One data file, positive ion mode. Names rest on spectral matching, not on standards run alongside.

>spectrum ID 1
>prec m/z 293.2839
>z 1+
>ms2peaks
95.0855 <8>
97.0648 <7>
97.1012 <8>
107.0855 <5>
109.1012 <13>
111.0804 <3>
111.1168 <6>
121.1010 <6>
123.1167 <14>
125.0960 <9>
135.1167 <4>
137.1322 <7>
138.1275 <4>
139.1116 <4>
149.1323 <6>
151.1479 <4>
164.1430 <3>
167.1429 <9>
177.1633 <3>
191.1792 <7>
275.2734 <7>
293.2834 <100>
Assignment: The ion is C20H37O+. RT = 1672 s.
Peak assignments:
- 95.0855 C7H11+
- 97.0648 C6H9O+
- 97.1012 C7H13+
- 107.0855 C8H11+
- 109.1012 C8H13+
- 111.0804 C7H11O+
- 111.1168 C8H15+
- 121.1010 C9H13+
- 123.1167 C9H15+
- 125.0960 C8H13O+
- 135.1167 C10H15+
- 137.1322 C10H17+
- 139.1116 C9H15O+
- 149.1323 C11H17+
- 151.1479 C11H19+
- 167.1429 C11H19O+
- 177.1633 C13H21+
- 191.1792 C14H23+
- 275.2734 C20H35+ loss of H2O
- 293.2834 C20H37O+ precursor

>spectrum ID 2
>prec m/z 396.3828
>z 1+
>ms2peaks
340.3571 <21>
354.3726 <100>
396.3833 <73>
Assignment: The ion is C25H50NO2+. RT = 1784 s.
Peak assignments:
- 340.3571 C22H46NO+ loss of C3H4O
- 354.3726 C23H48NO+ loss of C2H2O
- 396.3833 C25H50NO2+ precursor

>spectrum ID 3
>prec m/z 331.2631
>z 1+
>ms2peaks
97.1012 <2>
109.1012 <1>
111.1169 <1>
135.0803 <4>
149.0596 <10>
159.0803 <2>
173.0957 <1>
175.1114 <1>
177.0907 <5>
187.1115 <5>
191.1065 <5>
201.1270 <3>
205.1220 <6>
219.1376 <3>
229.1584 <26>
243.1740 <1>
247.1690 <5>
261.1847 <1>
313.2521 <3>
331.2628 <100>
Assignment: The ion is C22H35O2+. RT = 1783 s.
Peak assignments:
- 97.1012 C7H13+
- 109.1012 C8H13+
- 111.1169 C8H15+
- 135.0803 C9H11O+
- 149.0596 C9H9O2+
- 159.0803 C11H11O+
- 173.0957 C12H13O+
- 175.1114 C12H15O+
- 177.0907 C11H13O2+
- 187.1115 C13H15O+
- 191.1065 C12H15O2+
- 201.1270 C14H17O+
- 205.1220 C13H17O2+
- 219.1376 C14H19O2+
- 229.1584 C16H21O+
- 243.1740 C17H23O+ loss of C5H12O
- 247.1690 C16H23O2+ loss of C6H12
- 261.1847 C17H25O2+ loss of C5H10
- 313.2521 C22H33O+ loss of H2O
- 331.2628 C22H35O2+ precursor

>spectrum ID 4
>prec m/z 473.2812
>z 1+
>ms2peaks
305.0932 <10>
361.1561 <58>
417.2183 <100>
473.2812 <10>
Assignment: Likely formula C28H41O4P ([M+H]+, ion C28H42O4P+). Likely class: Organic phosphoric acids and derivatives. RT = 1819 s.
Ranked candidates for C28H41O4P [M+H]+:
- CC(C)(C)c1cc2c(c(C(C)(C)C)c1)OP(=O)(O)Oc1c-2cc(C(C)(C)C)cc1C(C)(C)C: 49%
- CCCc1cc2c(c(C(C)(C)C)c1)OP(=O)(O)Oc1c(cc(CCC)cc1C(C)(C)C)CC2: 3%
- none of these: 48%
Peak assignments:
- 305.0932 C16H18O4P+
- 361.1561 C20H26O4P+
- 417.2183 C24H34O4P+ loss of C4H8
- 473.2812 C28H42O4P+ precursor

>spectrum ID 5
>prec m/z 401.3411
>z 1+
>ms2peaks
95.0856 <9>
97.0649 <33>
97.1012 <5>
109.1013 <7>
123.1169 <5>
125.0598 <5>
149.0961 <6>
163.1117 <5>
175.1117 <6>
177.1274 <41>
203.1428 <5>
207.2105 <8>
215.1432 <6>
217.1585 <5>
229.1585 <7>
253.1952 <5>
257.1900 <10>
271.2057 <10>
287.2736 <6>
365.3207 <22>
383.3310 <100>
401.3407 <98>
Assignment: C27H44O2, [M+H]+: 7-alpha-hydroxy-4-cholesten-3-one or an isomer (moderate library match). C1(=O)C=C2CC(O)C3C(CCC4(C)C(C(C)CCCC(C)C)CCC34)C2(C)CC1 The spectrum does not separate it from 7alpha-Hydroxy-4-cholesten-3-one (CC(C)CCCC(C)C1CCC2C3C(O)C=C4CC(=O)CCC4(C)C3CCC12C). RT = 1938 s.
Peak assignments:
- 95.0856 C7H11+
- 97.0649 C6H9O+
- 109.1013 C8H13+
- 123.1169 C9H15+
- 125.0598 C7H9O2+
- 149.0961 C10H13O+
- 163.1117 C11H15O+
- 175.1117 C12H15O+
- 177.1274 C12H17O+
- 203.1428 C14H19O+
- 207.2105 C15H27+
- 217.1585 C15H21O+
- 229.1585 C16H21O+
- 257.1900 C18H25O+
- 271.2057 C19H27O+
- 287.2736 C21H35+
- 365.3207 C27H41+ loss of 2 H2O
- 383.3310 C27H43O+ loss of H2O
- 401.3407 C27H45O2+ precursor

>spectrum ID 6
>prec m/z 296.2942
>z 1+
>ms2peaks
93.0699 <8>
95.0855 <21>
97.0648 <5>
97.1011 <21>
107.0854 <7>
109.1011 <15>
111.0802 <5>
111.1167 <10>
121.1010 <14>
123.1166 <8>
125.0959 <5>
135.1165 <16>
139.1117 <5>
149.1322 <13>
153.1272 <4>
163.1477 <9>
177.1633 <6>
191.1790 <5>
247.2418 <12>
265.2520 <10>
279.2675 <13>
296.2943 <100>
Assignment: The ion is C19H38NO+. RT = 1667 s.
Peak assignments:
- 93.0699 C7H9+
- 95.0855 C7H11+
- 97.0648 C6H9O+
- 97.1011 C7H13+
- 107.0854 C8H11+
- 109.1011 C8H13+
- 111.0802 C7H11O+
- 111.1167 C8H15+
- 121.1010 C9H13+
- 123.1166 C9H15+
- 125.0959 C8H13O+
- 135.1165 C10H15+
- 139.1117 C9H15O+
- 149.1322 C11H17+
- 153.1272 C10H17O+
- 247.2418 C18H31+ loss of CH7NO
- 265.2520 C18H33O+ loss of CH5N
- 279.2675 C19H35O+ loss of NH3
- 296.2943 C19H38NO+ precursor

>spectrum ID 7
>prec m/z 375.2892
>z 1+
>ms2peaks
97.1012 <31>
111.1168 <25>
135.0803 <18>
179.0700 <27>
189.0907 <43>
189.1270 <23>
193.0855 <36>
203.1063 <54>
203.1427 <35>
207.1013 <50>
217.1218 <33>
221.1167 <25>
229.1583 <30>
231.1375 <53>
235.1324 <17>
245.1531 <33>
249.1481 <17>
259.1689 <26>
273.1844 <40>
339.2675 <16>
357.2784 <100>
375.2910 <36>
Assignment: The ion is C24H39O3+. RT = 1687 s.
Peak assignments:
- 97.1012 C7H13+
- 111.1168 C8H15+
- 135.0803 C9H11O+
- 179.0700 C10H11O3+
- 189.0907 C12H13O2+
- 189.1270 C13H17O+
- 193.0855 C11H13O3+
- 203.1063 C13H15O2+
- 203.1427 C14H19O+
- 207.1013 C12H15O3+
- 217.1218 C14H17O2+
- 221.1167 C13H17O3+
- 229.1583 C16H21O+
- 231.1375 C15H19O2+
- 235.1324 C14H19O3+
- 245.1531 C16H21O2+
- 249.1481 C15H21O3+
- 259.1689 C17H23O2+
- 273.1844 C18H25O2+
- 339.2675 C24H35O+ loss of 2 H2O
- 357.2784 C24H37O2+ loss of H2O
- 375.2910 C24H39O3+ precursor

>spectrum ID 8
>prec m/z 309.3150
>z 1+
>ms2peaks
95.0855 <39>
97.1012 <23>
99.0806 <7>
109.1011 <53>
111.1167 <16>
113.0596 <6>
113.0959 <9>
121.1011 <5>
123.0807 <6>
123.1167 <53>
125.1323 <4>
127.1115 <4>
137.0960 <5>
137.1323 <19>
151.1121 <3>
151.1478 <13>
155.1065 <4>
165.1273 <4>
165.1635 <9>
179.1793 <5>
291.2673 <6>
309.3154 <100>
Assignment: The ion is C21H41O+. RT = 1779 s.
Peak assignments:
- 95.0855 C7H11+
- 97.1012 C7H13+
- 99.0806 C6H11O+
- 109.1011 C8H13+
- 111.1167 C8H15+
- 113.0959 C7H13O+
- 121.1011 C9H13+
- 123.1167 C9H15+
- 125.1323 C9H17+
- 127.1115 C8H15O+
- 137.1323 C10H17+
- 151.1478 C11H19+
- 165.1635 C12H21+
- 179.1793 C13H23+
- 309.3154 C21H41O+ precursor

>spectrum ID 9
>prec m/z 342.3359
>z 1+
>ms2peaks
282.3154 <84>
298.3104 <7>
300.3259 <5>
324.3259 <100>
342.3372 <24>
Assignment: Likely formula C21H43NO2 ([M+H]+, ion C21H44NO2+). RT = 1832 s.
Peak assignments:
- 282.3154 C19H40N+ loss of C2H4O2
- 298.3104 C19H40NO+ loss of C2H4O
- 300.3259 C19H42NO+ loss of C2H2O
- 324.3259 C21H42NO+ loss of H2O
- 342.3372 C21H44NO2+ precursor

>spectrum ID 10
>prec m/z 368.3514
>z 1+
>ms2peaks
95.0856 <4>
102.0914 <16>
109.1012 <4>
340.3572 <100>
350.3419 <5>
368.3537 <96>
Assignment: Best ion formula, uncertain: C23H46NO2+. RT = 1846 s.
Peak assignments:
- 95.0856 C7H11+
- 102.0914 C5H12NO+
- 109.1012 C8H13+
- 340.3572 C22H46NO+ loss of CO
- 350.3419 C23H44NO+ loss of H2O
- 368.3537 C23H46NO2+ precursor

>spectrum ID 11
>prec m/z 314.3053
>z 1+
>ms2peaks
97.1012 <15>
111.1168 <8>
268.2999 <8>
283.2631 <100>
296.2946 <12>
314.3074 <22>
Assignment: Likely formula C19H39NO2 ([M+H]+, ion C19H40NO2+). RT = 1673 s.
Peak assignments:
- 97.1012 C7H13+
- 111.1168 C8H15+
- 268.2999 C18H38N+ loss of CH2O2
- 283.2631 C18H35O2+ loss of CH5N
- 296.2946 C19H38NO+ loss of H2O
- 314.3074 C19H40NO2+ precursor

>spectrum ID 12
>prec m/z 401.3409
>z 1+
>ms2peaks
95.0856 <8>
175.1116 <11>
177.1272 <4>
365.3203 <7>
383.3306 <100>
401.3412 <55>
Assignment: The ion is C27H45O2+. RT = 1806 s.
Peak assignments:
- 95.0856 C7H11+
- 175.1116 C12H15O+
- 177.1272 C12H17O+
- 365.3203 C27H41+ loss of 2 H2O
- 383.3306 C27H43O+ loss of H2O
- 401.3412 C27H45O2+ precursor

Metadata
Species: Homo sapiens
Instrument: LTQ Orbitrap Velos
Preparation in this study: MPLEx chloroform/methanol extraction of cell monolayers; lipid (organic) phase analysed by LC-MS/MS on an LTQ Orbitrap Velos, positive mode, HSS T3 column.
Time: 24 h
Material: primary human airway epithelial cells
Treatment: mock infection
Method: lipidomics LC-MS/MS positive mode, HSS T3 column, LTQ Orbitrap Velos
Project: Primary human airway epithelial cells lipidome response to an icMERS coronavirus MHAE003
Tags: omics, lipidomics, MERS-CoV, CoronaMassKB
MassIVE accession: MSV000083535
